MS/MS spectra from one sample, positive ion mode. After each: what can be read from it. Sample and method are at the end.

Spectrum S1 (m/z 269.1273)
strong (>30%): 251.1169 [C16H15N2O+] 269.1272 [C16H17N2O2+ (precursor)]
medium (5-30%): 196.0986 [C13H12N2+•] 236.0937 [C15H12N2O+•] 223.1226 [C15H15N2+] 183.0901 210.0900 238.0874 130.0650 [C9H8N+] 195.1014 252.1217 149.0231 140.0705 [C7H10NO2+]
weak (<5%): 225.1387 194.0958 136.0616 69.0703 148.9900 182.0600
Call: Ion C16H17N2O2+, likely [M+H]+ of C16H16N2O2; structure open. Observed at 393 s.
Ranked candidates for C16H16N2O2 [M+H]+: Rugulovasine B, CNC1Cc2c[nH]c3cccc(c23)C12C=C(C)C(=O)O2 (0.48); CC1=CC2(O)c3cccc4[nH]cc(c34)CC2N(C)C1=O (0.17); something else (0.35)

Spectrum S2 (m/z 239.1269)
strong (>30%): 105.0335 [C7H5O+] 163.0746 [C10H11O2+] 59.0497 [C3H7O+]
medium (5-30%): 89.0599 [C4H9O2+] 103.0754 [C5H11O2+] 95.0859 [C7H11+]
weak (<5%): 91.0546 [C7H7+] 149.0581 149.0233 195.1215 106.0366 141.1381
Call: Ion C13H19O4+, likely [M+H]+ of C13H18O4; structure open. Observed at 393 s.
Ranked candidates for C13H18O4 [M+H]+: 2-[2-(2-methoxyethoxy)ethoxy]-1-phenylethanone, COCCOCCOCC(=O)c1ccccc1 (0.14); 1-(2-hydroxypropoxy)propan-2-yl benzoate, CC(O)COCC(C)OC(=O)c1ccccc1 (0.09); something else (0.77)

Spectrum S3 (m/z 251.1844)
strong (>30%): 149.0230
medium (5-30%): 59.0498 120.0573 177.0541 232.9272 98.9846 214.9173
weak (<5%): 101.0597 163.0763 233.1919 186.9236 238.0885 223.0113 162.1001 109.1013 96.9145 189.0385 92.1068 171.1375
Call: No confident match or formula. Observed at 396 s.

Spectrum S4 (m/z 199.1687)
strong (>30%): 69.0704 [C5H9+] 111.1168 [C8H15+]
medium (5-30%): 74.0969 181.0857 83.0858 [C6H11+] 55.0549 [C4H7+]
weak (<5%): 100.0758 69.0338 [C4H5O+] 67.0546 106.9919 107.0856 95.0860 121.1011 128.9504 114.9714 93.0703 81.0703 158.0025 96.9610
Call: Composition C12H23O2+; not identified further. Observed at 397 s.

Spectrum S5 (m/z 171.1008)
strong (>30%): 111.0804 [C7H11O+] 69.0704 [C5H9+] 153.0902 [C9H13O2+] 171.1003 [C9H15O3+ (precursor)] 107.0856 [C8H11+] 125.0959 [C8H13O+]
medium (5-30%): 93.0701 [C7H9+] 69.0340 [C4H5O+] 95.0858 [C7H11+] 109.1012 [C8H13+] 83.0858 [C6H11+] 99.0443 [C5H7O2+] 135.1165 153.1274 81.0702 [C6H9+] 55.0549 [C4H7+] 97.0650 [C6H9O+] 135.0649 89.0713 72.0449 117.0549 [C5H9O3+] 135.0804 [C9H11O+]
Call: Ion C9H15O3+, likely [M+H]+ of C9H14O3; structure open. Observed at 400 s.
Ranked candidates for C9H14O3 [M+H]+: 4-hydroxybut-2-enyl 2-methylbut-2-enoate, CC=C(C)C(=O)OCC=CCO (0.18); [(Z)-hex-2-enyl] 2-oxopropanoate, CCCC=CCOC(=O)C(C)=O (0.04); something else (0.78)

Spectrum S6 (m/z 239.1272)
strong (>30%): 105.0335 [C7H5O+] 163.0750 [C10H11O2+] 59.0497 [C3H7O+]
medium (5-30%): 149.0228 103.0753 [C5H11O2+] 91.0546 [C7H7+]
weak (<5%): 119.0853 [C9H11+] 149.0593 87.0444 223.0188 197.1725 57.0703 58.9320
Call: Ion C13H19O4+, likely [M+H]+ of C13H18O4; structure open. Observed at 404 s.
Ranked candidates for C13H18O4 [M+H]+: 2-[2-(2-methoxyethoxy)ethoxy]-1-phenylethanone, COCCOCCOCC(=O)c1ccccc1 (0.14); 1-(2-hydroxypropoxy)propan-2-yl benzoate, CC(O)COCC(C)OC(=O)c1ccccc1 (0.09); something else (0.77)

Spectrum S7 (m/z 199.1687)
strong (>30%): 69.0704 [C5H9+] 111.1168 [C8H15+]
medium (5-30%): 74.0968 181.0854 83.0859 [C6H11+] 93.0704 [C7H9+] 128.9507
weak (<5%): 106.9922 100.0760 55.0548 [C4H7+] 121.1013 70.0736 67.0546 163.1477 69.0339 181.1583 111.0442 158.0030 107.0858
Call: Composition C12H23O2+; not identified further. Observed at 407 s.

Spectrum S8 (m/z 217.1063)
strong (>30%): 69.0705 [C5H9+] 155.0700 [C8H11O3+] 173.0805 [C8H13O4+] 217.1057 [C10H17O5+ (precursor)] 111.1168 [C8H15+] 111.0441 [C6H7O2+]
medium (5-30%): 83.0494 [C5H7O+] 89.0600 [C4H9O2+] 101.0599 [C5H9O2+] 191.0701
weak (<5%): 83.0859 [C6H11+] 55.0548 [C4H7+] 73.0653 [C4H9O+] 57.0704 [C4H9+] 129.1271 129.0549 176.9847 67.0548 121.0645 71.0497 71.0859 121.1012
Call: Composition C10H17O5+; not identified further. Observed at 407 s.

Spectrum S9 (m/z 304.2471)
strong (>30%): 111.1168 [C8H15+] 69.0704 [C5H9+]
medium (5-30%): 137.0596 [C8H9O2+] 138.0630
weak (<5%): 199.1686 112.1203 280.9047 83.0859 113.0597
Call: Composition C16H34NO4+; not identified further. Likely class: Carboxylic acids and derivatives. Observed at 408 s.

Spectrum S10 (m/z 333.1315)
strong (>30%): 167.0697 [C9H11O3+] 137.0596 [C8H9O2+]
medium (5-30%): 173.1284
weak (<5%): 148.8101 86.0967 77.0893 65.0558 51.9614
Call: Composition C18H21O6+; not identified further. Observed at 408 s.

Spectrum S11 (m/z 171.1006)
strong (>30%): 69.0704 [C5H9+] 107.0854 [C8H11+] 125.0958 [C8H13O+] 111.0805 [C7H11O+] 171.0999 [C9H15O3+ (precursor)] 69.0340 [C4H5O+] 93.0702 [C7H9+] 153.0908 [C9H13O2+] 99.0444 [C5H7O2+] 109.1011 [C8H13+] 135.1167 83.0860 [C6H11+]
medium (5-30%): 97.0650 [C6H9O+] 153.1272 130.0078 130.9664 95.0857 [C7H11+] 81.0702 [C6H9+] 57.0341 [C3H5O+] 89.0712 79.0546 [C6H7+] 71.0497 [C4H7O+]
Call: Ion C9H15O3+, likely [M+H]+ of C9H14O3; structure open. Observed at 413 s.
Ranked candidates for C9H14O3 [M+H]+: 4-hydroxybut-2-enyl 2-methylbut-2-enoate, CC=C(C)C(=O)OCC=CCO (0.18); [(Z)-hex-2-enyl] 2-oxopropanoate, CCCC=CCOC(=O)C(C)=O (0.04); something else (0.78)

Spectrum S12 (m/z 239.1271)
strong (>30%): 105.0335 [C7H5O+] 163.0750 [C10H11O2+] 59.0497 [C3H7O+]
medium (5-30%): 103.0753 [C5H11O2+] 149.0235 89.0601 [C4H9O2+] 196.0602 164.0785
weak (<5%): 91.0545 [C7H7+] 149.0592 [C9H9O2+] 95.0493 101.0601 106.0370 195.1230 123.0800 129.1021 119.0849 200.8362 81.0698
Call: Ion C13H19O4+, likely [M+H]+ of C13H18O4; structure open. Observed at 415 s.
Ranked candidates for C13H18O4 [M+H]+: 2-[2-(2-methoxyethoxy)ethoxy]-1-phenylethanone, COCCOCCOCC(=O)c1ccccc1 (0.14); 1-(2-hydroxypropoxy)propan-2-yl benzoate, CC(O)COCC(C)OC(=O)c1ccccc1 (0.09); something else (0.77)

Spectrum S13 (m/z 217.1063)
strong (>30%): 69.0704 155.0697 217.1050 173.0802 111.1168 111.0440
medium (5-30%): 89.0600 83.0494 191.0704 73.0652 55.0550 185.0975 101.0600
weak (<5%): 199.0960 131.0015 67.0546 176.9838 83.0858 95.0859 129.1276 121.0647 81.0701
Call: Unassigned. Observed at 418 s.

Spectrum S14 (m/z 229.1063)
strong (>30%): 155.0696 [C8H11O3+] 169.0856 [C9H13O3+] 137.0596 [C8H9O2+] 109.0649 [C7H9O+]
medium (5-30%): 113.9638 123.0803 [C8H11O+] 95.0859 [C7H11+] 151.0753 [C9H11O2+] 139.0752 [C8H11O2+] 149.0594 [C9H9O2+] 81.0703 [C6H9+] 105.0338 [C7H5O+] 108.0450 93.0702 [C7H9+] 141.0911 [C8H13O2+] 114.0913 183.1024 [C10H15O3+] 105.0700 [C8H9+] 67.0546 [C5H7+] 83.0496 [C5H7O+] 141.9585 133.0649 [C9H9O+]
Call: Ion C11H17O5+, likely [M+H]+ of C11H16O5; structure open. Observed at 418 s.

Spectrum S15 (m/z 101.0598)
strong (>30%): 55.0549 [C4H7+] 101.0598 [C5H9O2+ (precursor)] 83.0495 [C5H7O+] 56.9655 85.0287 [C4H5O2+] 59.0498 [C3H7O+]
medium (5-30%): 74.0969 79.0185 74.0604 84.0448 57.0705 [C4H9+] 60.0450
weak (<5%): 88.0237 70.0133 58.0659 72.0811
Call: Ion C5H9O2+, likely [M+H]+ of C5H8O2; structure open. Observed at 422 s.
Ranked candidates for C5H8O2 [M+H]+: Acetylacetone, CC(=O)CC(C)=O (0.19); 4-Oxopentanal, CC(=O)CCC=O (0.10); Glutaraldehyde, O=CCCCC=O (0.09); something else (0.62)

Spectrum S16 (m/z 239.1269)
strong (>30%): 105.0335 [C7H5O+] 163.0747 [C10H11O2+] 59.0498 [C3H7O+]
medium (5-30%): 103.0757 [C5H11O2+] 149.0229 89.0598 [C4H9O2+] 161.0594 [C10H9O2+] 119.0854 [C9H11+]
weak (<5%): 91.0545 [C7H7+] 196.0603 149.0601 106.0369 148.8187 164.0790 84.0811 95.0491 222.0398 166.0877 95.0857 76.0917
Call: Ion C13H19O4+, likely [M+H]+ of C13H18O4; structure open. Observed at 425 s.
Ranked candidates for C13H18O4 [M+H]+: 2-[2-(2-methoxyethoxy)ethoxy]-1-phenylethanone, COCCOCCOCC(=O)c1ccccc1 (0.14); 1-(2-hydroxypropoxy)propan-2-yl benzoate, CC(O)COCC(C)OC(=O)c1ccccc1 (0.09); something else (0.77)

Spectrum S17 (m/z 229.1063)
strong (>30%): 169.0853 [C9H13O3+] 155.0697 [C8H11O3+]
medium (5-30%): 137.0592 [C8H9O2+] 109.0648 [C7H9O+] 139.0751 [C8H11O2+] 151.0752 [C9H11O2+] 123.0803 [C8H11O+] 133.0643 [C9H9O+] 81.0701 [C6H9+] 170.0891 108.0446 95.0857 [C7H11+] 105.0698 [C8H9+] 149.0596 [C9H9O2+]
weak (<5%): 179.0699 [C10H11O3+] 156.0733 121.0649 113.9634 79.0546 125.0959 93.0701
Call: Ion C11H17O5+, likely [M+H]+ of C11H16O5; structure open. Observed at 429 s.

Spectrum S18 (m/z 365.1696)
strong (>30%): 84.0811 [C5H10N+]
medium (5-30%): 236.0908 [C12H14NO4+] 319.1629 301.1538 [C17H21N2O3+] 120.0806 [C8H10N+] 218.0808 [C12H12NO3+] 86.0965 [C5H12N+] 173.1278 [C8H17N2O2+] 365.1693 [C18H25N2O6+ (precursor)]
weak (<5%): 72.0810 [C4H10N+] 85.0843 70.0656
Call: Composition C18H25N2O6+; not identified further. Likely class: Carboxylic acids and derivatives. Observed at 430 s.

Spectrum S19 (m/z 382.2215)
strong (>30%): 72.0812 [C4H10N+] 229.1220 302.1744 [C18H24NO3+] 118.0860 [C5H12NO2+] 320.1838
medium (5-30%): 86.0966 [C5H12N+] 211.1112 187.0753 [C12H11O2+] 147.0801 [C10H11O+] 303.1772 120.0809 [C8H10N+] 149.0233 [C8H5O3+] 84.0812 [C5H10N+] 247.1299 183.1170 [C14H15+] 203.1411
weak (<5%): 177.0551 [C10H9O3+] 106.0655 [C7H8N+] 143.0849 [C11H11+] 201.1266 [C14H17O+] 132.9343 185.0966 [C13H13O+]
Call: Composition C20H32NO6+; not identified further. Observed at 435 s.

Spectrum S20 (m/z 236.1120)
strong (>30%): 159.0649 [C7H11O4+]
medium (5-30%): 101.0600 [C5H9O2+] 218.1111 179.1062 59.0497 [C3H7O+] 154.9323 84.0812 217.0842 113.9645 173.0953 131.0500 200.7612 151.0750 113.0602 [C6H9O2+] 137.0301 219.0259 74.0971
weak (<5%): 78.8969 52.9540 54.0301
Call: Composition C9H18NO6+; not identified further. Observed at 436 s.
Ranked candidates for C9H14O6 [M+NH4]+: triacetin, CC(=O)OCC(COC(C)=O)OC(C)=O (0.39); something else (0.61)

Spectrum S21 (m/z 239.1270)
strong (>30%): 163.0748 [C10H11O2+] 105.0336 [C7H5O+] 59.0498 [C3H7O+]
medium (5-30%): 149.0230 103.0756 [C5H11O2+] 149.0599 [C9H9O2+] 89.0600 [C4H9O2+]
weak (<5%): 177.0530 81.0701 [C6H9+] 91.0546 [C7H7+] 119.0855 [C9H11+] 164.0785 222.0721 212.8712 83.9484 151.8295 70.0496
Call: Ion C13H19O4+, likely [M+H]+ of C13H18O4; structure open. Observed at 437 s.
Ranked candidates for C13H18O4 [M+H]+: 2-[2-(2-methoxyethoxy)ethoxy]-1-phenylethanone, COCCOCCOCC(=O)c1ccccc1 (0.14); 1-(2-hydroxypropoxy)propan-2-yl benzoate, CC(O)COCC(C)OC(=O)c1ccccc1 (0.09); something else (0.77)

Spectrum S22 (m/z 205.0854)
strong (>30%): 149.0228 [C8H5O3+]
medium (5-30%): 87.0444 [C4H7O2+] 163.9402 57.0705 [C4H9+]
weak (<5%): 109.1013 150.0265 85.0288 187.0753 67.0547 101.0597 205.0845 [C12H13O3+ (precursor)] 123.1178 159.1163 81.0705 121.0284 134.1395
Call: Composition C12H13O3+; not identified further. Observed at 438 s.

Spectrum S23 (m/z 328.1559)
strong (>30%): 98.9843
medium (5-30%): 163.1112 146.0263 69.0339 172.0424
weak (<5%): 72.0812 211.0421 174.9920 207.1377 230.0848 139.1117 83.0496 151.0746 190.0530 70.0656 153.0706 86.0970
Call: No confident match or formula. Observed at 438 s.

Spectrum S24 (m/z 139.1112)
strong (>30%): 139.1113 [C9H15O+ (precursor)] 83.0495 [C5H7O+] 56.9655 93.0701 [C7H9+] 84.9600 121.1012 [C9H13+] 69.0705 [C5H9+] 95.0856 [C7H11+]
medium (5-30%): 81.0702 [C6H9+] 97.0650 [C6H9O+] 121.0287 79.0546 [C6H7+] 69.0339 [C4H5O+] 68.9976 55.0185 [C3H3O+] 67.0549 [C5H7+] 121.0644 116.9717
weak (<5%): 96.0153
Call: Composition C9H15O+; not identified further. Observed at 442 s.
Ranked candidates for C9H14O [M+H]+: Trans,cis-2,6-Nonadienal, CCC=CCCC=CC=O (0.14); 7-methyloct-6-en-1-yn-3-ol, C#CC(O)CCC=C(C)C (0.05); CC(C)C1C=CC(=O)CC1 (0.05); something else (0.76)

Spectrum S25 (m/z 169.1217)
strong (>30%): 107.0856 [C8H11+] 123.1166 [C9H15+] 69.0340 [C4H5O+] 93.0700 [C7H9+] 133.1009 [C10H13+] 109.0649 [C7H9O+] 81.0703 [C6H9+] 109.1012 [C8H13+] 99.0442 [C5H7O2+] 151.1111 [C10H15O+] 128.9505
medium (5-30%): 57.0341 [C3H5O+] 135.0652 123.0803 [C8H11O+] 117.0546 95.0857 [C7H11+] 169.1214 [C10H17O2+ (precursor)] 105.0700 [C8H9+] 67.0546 [C5H7+] 71.0497 [C4H7O+] 111.0804 [C7H11O+] 125.0960 [C8H13O+]
Call: Composition C10H17O2+; not identified further. Observed at 446 s.

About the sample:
Organisms in the study include: Bacteria, Fungi
MS platform: Q Exactive Plus
Preparation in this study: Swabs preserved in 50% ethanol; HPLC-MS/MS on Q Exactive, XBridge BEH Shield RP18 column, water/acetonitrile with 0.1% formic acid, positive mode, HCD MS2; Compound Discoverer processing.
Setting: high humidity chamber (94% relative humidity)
Material: building material coupon swab
Title: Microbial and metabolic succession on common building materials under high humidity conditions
